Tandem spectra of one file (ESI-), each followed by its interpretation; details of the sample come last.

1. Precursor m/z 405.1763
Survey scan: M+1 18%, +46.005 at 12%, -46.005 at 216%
peak(57.0346, 21) C3H5O-
peak(59.0138, 100) C2H3O2-
peak(99.0458, 21) C5H7O2-
peak(190.8588, 20)
peak(381.3494, 19)
peak(391.7230, 22)
Assignment: The ion is C18H29O10-. Confidence 0.98. Observed at 775 s. Collision energy 30.

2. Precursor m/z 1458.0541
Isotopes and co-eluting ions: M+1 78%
peak(269.2491, 32) C17H33O2-
peak(279.2330, 100) C18H31O2-
peak(280.2360, 5)
peak(466.2986, 7)
peak(728.5244, 38)
peak(728.6750, 4)
peak(729.5327, 5)
Assignment: The ion is C80H151N2O16P2-. Likely class: Glycerophospholipids. Another ion of the same compound would help confirm this. Confidence 0.95. Observed at 775 s. Collision energy 30.

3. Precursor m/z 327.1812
peak(57.0348, 56) C3H5O-
peak(59.0137, 100) C2H3O2-
peak(113.0609, 57) C6H9O2-
peak(127.0393, 48) C6H7O3-
peak(127.0533, 43)
Assignment: The ion is C17H27O6-. Confidence 0.94. Observed at 774 s. Collision energy 30.

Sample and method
Organism or sample type: Caenorhabditis elegans
Instrument: Thermo Orbitrap ID-X Tribrid
Method: negative mode lipidomics, C18
Material: whole worms (day 1 adults)
Medium: NGM plates with OP50, 51 mM NaCl
Time: day 1 adult
Genotype: wild type
This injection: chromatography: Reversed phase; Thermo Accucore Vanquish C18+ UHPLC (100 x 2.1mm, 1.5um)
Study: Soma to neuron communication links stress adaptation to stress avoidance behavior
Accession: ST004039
